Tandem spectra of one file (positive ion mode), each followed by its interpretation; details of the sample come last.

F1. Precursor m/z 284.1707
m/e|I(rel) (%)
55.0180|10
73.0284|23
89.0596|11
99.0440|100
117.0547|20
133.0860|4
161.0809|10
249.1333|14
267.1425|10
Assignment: Likely formula C11H22O7 ([M+NH4]+, ion C11H26NO7+). Observed at 217 s.
Possible structures for C11H22O7 [M+NH4]+ (probability): O=C(O)CCOCCOCCOCCOCCO (in silico) (10%) | O=C(CCOCCOCCOCCO)OCCO (in silico) (5%) | not listed (85%)
Peaks: m/z 55.0180 C3H3O+ | m/z 73.0284 C3H5O2+ | m/z 89.0596 C4H9O2+ (C7H17NO5 lost) | m/z 99.0440 C5H7O2+ (C6H19NO5 lost) | m/z 117.0547 C5H9O3+ (C6H17NO4 lost) | m/z 133.0860 C6H13O3+ (C5H13NO4 lost) | m/z 249.1333 C11H21O6+ (H2O + NH3 lost) | m/z 267.1425 C11H23O7+ (NH3 lost)

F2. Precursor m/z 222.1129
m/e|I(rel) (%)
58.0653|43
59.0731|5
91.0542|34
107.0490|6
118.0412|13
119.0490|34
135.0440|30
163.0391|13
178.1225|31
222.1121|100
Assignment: Composition C12H16NO3+; not identified further. Observed at 222 s.
Peaks: m/z 58.0653 C3H8N+ (C9H8O3 lost) | m/z 91.0542 C7H7+ (C5H9NO3 lost) | m/z 107.0490 C7H7O+ (C5H9NO2 lost) | m/z 118.0412 C8H6O+• | m/z 119.0490 C8H7O+ (C4H9NO2 lost) | m/z 135.0440 C8H7O2+ (C4H9NO lost) | m/z 163.0391 C9H7O3+ (C3H9N lost) | m/z 178.1225 C11H16NO+ (CO2 lost) | m/z 222.1121 C12H16NO3+ (precursor)

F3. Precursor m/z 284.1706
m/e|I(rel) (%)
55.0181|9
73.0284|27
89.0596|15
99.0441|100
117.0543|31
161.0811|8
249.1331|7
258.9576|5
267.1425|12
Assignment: Likely formula C11H22O7 ([M+NH4]+, ion C11H26NO7+). Observed at 221 s.
Possible structures for C11H22O7 [M+NH4]+ (probability): O=C(O)CCOCCOCCOCCOCCO (in silico) (10%) | O=C(CCOCCOCCOCCO)OCCO (in silico) (5%) | not listed (85%)
Peaks: m/z 55.0181 C3H3O+ | m/z 73.0284 C3H5O2+ | m/z 89.0596 C4H9O2+ (C7H17NO5 lost) | m/z 99.0441 C5H7O2+ (C6H19NO5 lost) | m/z 117.0543 C5H9O3+ (C6H17NO4 lost) | m/z 249.1331 C11H21O6+ (H2O + NH3 lost) | m/z 267.1425 C11H23O7+ (NH3 lost)

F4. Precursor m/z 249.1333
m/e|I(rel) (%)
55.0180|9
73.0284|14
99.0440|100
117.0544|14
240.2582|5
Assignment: Composition C11H21O6+; not identified further. Observed at 208 s.
Possible structures for C11H20O6 [M+H]+ (probability): 2-[2-[2-(2-hydroxyethoxy)ethoxy]ethoxy]ethyl prop-2-enoate, C=CC(=O)OCCOCCOCCOCCO (23%) | O=C1CCOCCOCCOCCOCCO1 (in silico) (4%) | not listed (73%)
Peaks: m/z 55.0180 C3H3O+ (C8H18O5 lost) | m/z 73.0284 C3H5O2+ (C8H16O4 lost) | m/z 99.0440 C5H7O2+ (C6H14O4 lost) | m/z 117.0544 C5H9O3+ (C6H12O3 lost)

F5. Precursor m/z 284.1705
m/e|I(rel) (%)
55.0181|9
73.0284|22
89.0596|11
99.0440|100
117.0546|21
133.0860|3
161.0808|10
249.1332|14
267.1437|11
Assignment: Likely formula C11H22O7 ([M+NH4]+, ion C11H26NO7+). Observed at 210 s.
Possible structures for C11H22O7 [M+NH4]+ (probability): O=C(O)CCOCCOCCOCCOCCO (in silico) (10%) | O=C(CCOCCOCCOCCO)OCCO (in silico) (5%) | not listed (85%)
Peaks: m/z 55.0181 C3H3O+ | m/z 73.0284 C3H5O2+ | m/z 89.0596 C4H9O2+ (C7H17NO5 lost) | m/z 99.0440 C5H7O2+ (C6H19NO5 lost) | m/z 117.0546 C5H9O3+ (C6H17NO4 lost) | m/z 249.1332 C11H21O6+ (H2O + NH3 lost) | m/z 267.1437 C11H23O7+ (NH3 lost)

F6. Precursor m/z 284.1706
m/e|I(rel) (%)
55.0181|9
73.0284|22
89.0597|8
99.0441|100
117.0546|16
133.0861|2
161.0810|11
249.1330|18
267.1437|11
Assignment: Likely formula C11H22O7 ([M+NH4]+, ion C11H26NO7+). Observed at 213 s.
Possible structures for C11H22O7 [M+NH4]+ (probability): O=C(O)CCOCCOCCOCCOCCO (in silico) (10%) | O=C(CCOCCOCCOCCO)OCCO (in silico) (5%) | not listed (85%)
Peaks: m/z 55.0181 C3H3O+ | m/z 73.0284 C3H5O2+ | m/z 89.0597 C4H9O2+ (C7H17NO5 lost) | m/z 99.0441 C5H7O2+ (C6H19NO5 lost) | m/z 117.0546 C5H9O3+ (C6H17NO4 lost) | m/z 249.1330 C11H21O6+ (H2O + NH3 lost) | m/z 267.1437 C11H23O7+ (NH3 lost)

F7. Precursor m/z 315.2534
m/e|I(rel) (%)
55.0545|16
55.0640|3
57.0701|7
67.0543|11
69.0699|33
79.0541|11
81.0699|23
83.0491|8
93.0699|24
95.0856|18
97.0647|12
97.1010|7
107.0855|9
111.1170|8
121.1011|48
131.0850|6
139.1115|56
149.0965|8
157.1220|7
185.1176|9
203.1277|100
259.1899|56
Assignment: Level 2: Dibutyl sebacate | C18H34O4 | [M+H]+ | CCCCOC(=O)CCCCCCCCC(=O)OCCCC A positional isomer or stereoisomer could give the same spectrum. Observed at 211 s.
Peaks: m/z 55.0545 C4H7+ | m/z 57.0701 C4H9+ | m/z 67.0543 C5H7+ | m/z 69.0699 C5H9+ | m/z 79.0541 C6H7+ | m/z 81.0699 C6H9+ | m/z 83.0491 C5H7O+ | m/z 93.0699 C7H9+ | m/z 95.0856 C7H11+ | m/z 97.0647 C6H9O+ | m/z 97.1010 C7H13+ | m/z 107.0855 C8H11+ | m/z 111.1170 C8H15+ | m/z 121.1011 C9H13+ (C9H22O4 lost) | m/z 131.0850 C10H11+ (C8H24O4 lost) | m/z 139.1115 C9H15O+ (C9H20O3 lost) | m/z 149.0965 C10H13O+ (C8H22O3 lost) | m/z 157.1220 C9H17O2+ (C9H18O2 lost) | m/z 185.1176 C10H17O3+ (C8H18O lost) | m/z 203.1277 C10H19O4+ (C8H16 lost) | m/z 259.1899 C14H27O4+ (C4H8 lost)

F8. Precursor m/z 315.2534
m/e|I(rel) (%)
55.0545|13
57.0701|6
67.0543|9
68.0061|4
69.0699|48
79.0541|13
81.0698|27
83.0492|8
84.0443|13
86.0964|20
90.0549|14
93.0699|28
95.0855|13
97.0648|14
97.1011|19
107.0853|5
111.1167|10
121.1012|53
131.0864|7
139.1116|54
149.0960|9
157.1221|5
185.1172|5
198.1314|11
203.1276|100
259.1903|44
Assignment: Dibutyl sebacate, C18H34O4, [M+H]+, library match (level 2). SMILES CCCCOC(=O)CCCCCCCCC(=O)OCCCC. Observed at 222 s.
Peaks: m/z 55.0545 C4H7+ | m/z 57.0701 C4H9+ | m/z 67.0543 C5H7+ | m/z 69.0699 C5H9+ | m/z 79.0541 C6H7+ | m/z 81.0698 C6H9+ | m/z 83.0492 C5H7O+ | m/z 93.0699 C7H9+ | m/z 95.0855 C7H11+ | m/z 97.0648 C6H9O+ | m/z 97.1011 C7H13+ | m/z 107.0853 C8H11+ | m/z 111.1167 C8H15+ | m/z 121.1012 C9H13+ (C9H22O4 lost) | m/z 139.1116 C9H15O+ (C9H20O3 lost) | m/z 149.0960 C10H13O+ (C8H22O3 lost) | m/z 157.1221 C9H17O2+ (C9H18O2 lost) | m/z 185.1172 C10H17O3+ (C8H18O lost) | m/z 203.1276 C10H19O4+ (C8H16 lost) | m/z 259.1903 C14H27O4+ (C4H8 lost)

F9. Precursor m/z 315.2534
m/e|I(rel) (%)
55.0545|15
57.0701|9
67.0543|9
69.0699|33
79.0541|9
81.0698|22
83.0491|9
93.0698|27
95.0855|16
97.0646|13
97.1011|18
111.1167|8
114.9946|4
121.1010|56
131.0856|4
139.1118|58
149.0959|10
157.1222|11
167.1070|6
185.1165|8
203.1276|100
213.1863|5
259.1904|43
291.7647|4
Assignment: [M+H]+, C18H34O4, CCCCOC(=O)CCCCCCCCC(=O)OCCCC, Dibutyl sebacate [level 2]. Observed at 215 s.
Peaks: m/z 55.0545 C4H7+ | m/z 57.0701 C4H9+ | m/z 67.0543 C5H7+ | m/z 69.0699 C5H9+ | m/z 79.0541 C6H7+ | m/z 81.0698 C6H9+ | m/z 83.0491 C5H7O+ | m/z 93.0698 C7H9+ | m/z 95.0855 C7H11+ | m/z 97.0646 C6H9O+ | m/z 97.1011 C7H13+ | m/z 111.1167 C8H15+ | m/z 121.1010 C9H13+ (C9H22O4 lost) | m/z 131.0856 C10H11+ (C8H24O4 lost) | m/z 139.1118 C9H15O+ (C9H20O3 lost) | m/z 149.0959 C10H13O+ (C8H22O3 lost) | m/z 157.1222 C9H17O2+ (C9H18O2 lost) | m/z 167.1070 C10H15O2+ (C8H20O2 lost) | m/z 185.1165 C10H17O3+ (C8H18O lost) | m/z 203.1276 C10H19O4+ (C8H16 lost) | m/z 259.1904 C14H27O4+ (C4H8 lost)

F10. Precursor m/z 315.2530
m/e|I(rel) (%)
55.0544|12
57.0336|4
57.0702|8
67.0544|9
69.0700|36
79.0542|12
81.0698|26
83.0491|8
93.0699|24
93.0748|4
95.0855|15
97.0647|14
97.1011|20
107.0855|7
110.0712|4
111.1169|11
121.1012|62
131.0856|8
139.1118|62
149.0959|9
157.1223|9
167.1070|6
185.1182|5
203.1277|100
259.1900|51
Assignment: Putatively Dibutyl sebacate (C18H34O4, [M+H]+): CCCCOC(=O)CCCCCCCCC(=O)OCCCC. Observed at 207 s.
Peaks: m/z 55.0544 C4H7+ | m/z 57.0702 C4H9+ | m/z 67.0544 C5H7+ | m/z 69.0700 C5H9+ | m/z 79.0542 C6H7+ | m/z 81.0698 C6H9+ | m/z 83.0491 C5H7O+ | m/z 93.0699 C7H9+ | m/z 95.0855 C7H11+ | m/z 97.0647 C6H9O+ | m/z 97.1011 C7H13+ | m/z 107.0855 C8H11+ | m/z 111.1169 C8H15+ | m/z 121.1012 C9H13+ (C9H22O4 lost) | m/z 131.0856 C10H11+ (C8H24O4 lost) | m/z 139.1118 C9H15O+ (C9H20O3 lost) | m/z 149.0959 C10H13O+ (C8H22O3 lost) | m/z 157.1223 C9H17O2+ (C9H18O2 lost) | m/z 167.1070 C10H15O2+ (C8H20O2 lost) | m/z 203.1277 C10H19O4+ (C8H16 lost) | m/z 259.1900 C14H27O4+ (C4H8 lost)

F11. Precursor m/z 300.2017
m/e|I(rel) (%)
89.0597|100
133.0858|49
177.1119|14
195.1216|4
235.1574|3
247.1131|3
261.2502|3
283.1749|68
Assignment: Best structure, with high confidence: Hexaethylene glycol, OCCOCCOCCOCCOCCOCCO (C12H26O7, [M+NH4]+). Likely class: Organooxygen compounds. Observed at 208 s.
Possible structures for C12H26O7 [M+NH4]+ (probability): Hexaethylene glycol, OCCOCCOCCOCCOCCOCCO (94%) | not listed (6%)
Peaks: m/z 89.0597 C4H9O2+ | m/z 133.0858 C6H13O3+ (C6H17NO4 lost) | m/z 195.1216 C8H19O5+ (C4H11NO2 lost) | m/z 283.1749 C12H27O7+ (NH3 lost)

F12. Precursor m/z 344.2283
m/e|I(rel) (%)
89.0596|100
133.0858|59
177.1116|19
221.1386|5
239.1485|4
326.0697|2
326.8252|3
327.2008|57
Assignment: Best structure, with high confidence: heptaethylene glycol, OCCOCCOCCOCCOCCOCCOCCO (C14H30O8, [M+NH4]+). Observed at 223 s.
Possible structures for C14H30O8 [M+NH4]+ (probability): heptaethylene glycol, OCCOCCOCCOCCOCCOCCOCCO (96%) | not listed (4%)
Peaks: m/z 89.0596 C4H9O2+ | m/z 133.0858 C6H13O3+ | m/z 177.1116 C8H17O4+ (C6H17NO4 lost) | m/z 239.1485 C10H23O6+ (C4H11NO2 lost) | m/z 327.2008 C14H31O8+ (NH3 lost)

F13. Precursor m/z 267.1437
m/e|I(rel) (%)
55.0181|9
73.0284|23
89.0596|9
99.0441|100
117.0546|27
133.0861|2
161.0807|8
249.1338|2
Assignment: Likely formula C11H22O7 ([M+H]+, ion C11H23O7+). Observed at 206 s.
Possible structures for C11H22O7 [M+H]+ (probability): O=C(O)CCOCCOCCOCCOCCO (in silico) (4%) | O=C(CCO)OCCOCCOCCOCCO (in silico) (3%) | O=C(CCOCCO)OCCOCCOCCO (in silico) (3%) | not listed (90%)
Peaks: m/z 55.0181 C3H3O+ | m/z 73.0284 C3H5O2+ (C8H18O5 lost) | m/z 89.0596 C4H9O2+ (C7H14O5 lost) | m/z 99.0441 C5H7O2+ (C6H16O5 lost) | m/z 117.0546 C5H9O3+ (C6H14O4 lost) | m/z 161.0807 C7H13O4+ (C4H10O3 lost)

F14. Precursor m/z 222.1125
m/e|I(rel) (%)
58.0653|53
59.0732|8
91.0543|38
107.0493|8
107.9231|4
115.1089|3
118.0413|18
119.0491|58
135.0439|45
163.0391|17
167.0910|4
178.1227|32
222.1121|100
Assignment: Composition C12H16NO3+; not identified further. Observed at 219 s.
Peaks: m/z 58.0653 C3H8N+ (C9H8O3 lost) | m/z 91.0543 C7H7+ (C5H9NO3 lost) | m/z 107.0493 C7H7O+ (C5H9NO2 lost) | m/z 118.0413 C8H6O+• | m/z 119.0491 C8H7O+ (C4H9NO2 lost) | m/z 135.0439 C8H7O2+ (C4H9NO lost) | m/z 163.0391 C9H7O3+ (C3H9N lost) | m/z 178.1227 C11H16NO+ (CO2 lost) | m/z 222.1121 C12H16NO3+ (precursor)

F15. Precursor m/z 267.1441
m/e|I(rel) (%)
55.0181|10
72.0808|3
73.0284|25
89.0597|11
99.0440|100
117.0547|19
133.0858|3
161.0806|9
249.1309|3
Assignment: Likely formula C11H22O7 ([M+H]+, ion C11H23O7+). Observed at 214 s.
Possible structures for C11H22O7 [M+H]+ (probability): O=C(O)CCOCCOCCOCCOCCO (in silico) (4%) | O=C(CCO)OCCOCCOCCOCCO (in silico) (3%) | O=C(CCOCCO)OCCOCCOCCO (in silico) (3%) | not listed (90%)
Peaks: m/z 55.0181 C3H3O+ | m/z 73.0284 C3H5O2+ (C8H18O5 lost) | m/z 89.0597 C4H9O2+ (C7H14O5 lost) | m/z 99.0440 C5H7O2+ (C6H16O5 lost) | m/z 117.0547 C5H9O3+ (C6H14O4 lost) | m/z 161.0806 C7H13O4+ (C4H10O3 lost)

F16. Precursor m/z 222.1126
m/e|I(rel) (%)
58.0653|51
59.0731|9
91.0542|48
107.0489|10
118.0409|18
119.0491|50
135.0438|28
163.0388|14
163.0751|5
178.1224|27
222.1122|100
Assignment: Composition C12H16NO3+; not identified further. Observed at 208 s.
Peaks: m/z 58.0653 C3H8N+ (C9H8O3 lost) | m/z 91.0542 C7H7+ (C5H9NO3 lost) | m/z 107.0489 C7H7O+ (C5H9NO2 lost) | m/z 118.0409 C8H6O+• | m/z 119.0491 C8H7O+ (C4H9NO2 lost) | m/z 135.0438 C8H7O2+ (C4H9NO lost) | m/z 163.0388 C9H7O3+ (C3H9N lost) | m/z 163.0751 C10H11O2+ (C2H5NO lost) | m/z 178.1224 C11H16NO+ (CO2 lost) | m/z 222.1122 C12H16NO3+ (precursor)

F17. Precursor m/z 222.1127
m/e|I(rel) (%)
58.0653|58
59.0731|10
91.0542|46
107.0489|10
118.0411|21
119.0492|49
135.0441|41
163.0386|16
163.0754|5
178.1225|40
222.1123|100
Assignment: Composition C12H16NO3+; not identified further. Observed at 215 s.
Peaks: m/z 58.0653 C3H8N+ (C9H8O3 lost) | m/z 91.0542 C7H7+ (C5H9NO3 lost) | m/z 107.0489 C7H7O+ (C5H9NO2 lost) | m/z 118.0411 C8H6O+• | m/z 119.0492 C8H7O+ (C4H9NO2 lost) | m/z 135.0441 C8H7O2+ (C4H9NO lost) | m/z 163.0386 C9H7O3+ (C3H9N lost) | m/z 163.0754 C10H11O2+ (C2H5NO lost) | m/z 178.1225 C11H16NO+ (CO2 lost) | m/z 222.1123 C12H16NO3+ (precursor)

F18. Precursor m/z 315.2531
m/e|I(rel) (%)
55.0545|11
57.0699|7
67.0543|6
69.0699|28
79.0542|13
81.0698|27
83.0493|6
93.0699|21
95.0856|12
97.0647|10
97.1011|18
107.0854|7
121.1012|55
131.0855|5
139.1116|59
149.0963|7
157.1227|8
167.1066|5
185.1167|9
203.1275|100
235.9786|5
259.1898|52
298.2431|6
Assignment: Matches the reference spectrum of Dibutyl sebacate. Formula C18H34O4, ion [M+H]+, structure C(CCC)OC(=O)CCCCCCCCC(=O)OCCCC. Observed at 218 s.
Peaks: m/z 55.0545 C4H7+ | m/z 57.0699 C4H9+ | m/z 67.0543 C5H7+ | m/z 69.0699 C5H9+ | m/z 79.0542 C6H7+ | m/z 81.0698 C6H9+ | m/z 83.0493 C5H7O+ | m/z 93.0699 C7H9+ | m/z 95.0856 C7H11+ | m/z 97.0647 C6H9O+ | m/z 97.1011 C7H13+ | m/z 107.0854 C8H11+ | m/z 121.1012 C9H13+ (C9H22O4 lost) | m/z 131.0855 C10H11+ (C8H24O4 lost) | m/z 139.1116 C9H15O+ (C9H20O3 lost) | m/z 149.0963 C10H13O+ (C8H22O3 lost) | m/z 157.1227 C9H17O2+ (C9H18O2 lost) | m/z 167.1066 C10H15O2+ (C8H20O2 lost) | m/z 185.1167 C10H17O3+ (C8H18O lost) | m/z 203.1275 C10H19O4+ (C8H16 lost) | m/z 259.1898 C14H27O4+ (C4H8 lost)

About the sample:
Source: Homo sapiens
Mass spectrometer: Q Exactive
Clinical group: cystic fibrosis
Treatment: after Trikafta
Dataset: Metabolome Dynamics after Trikafta Administration in Cystic Fibrosis
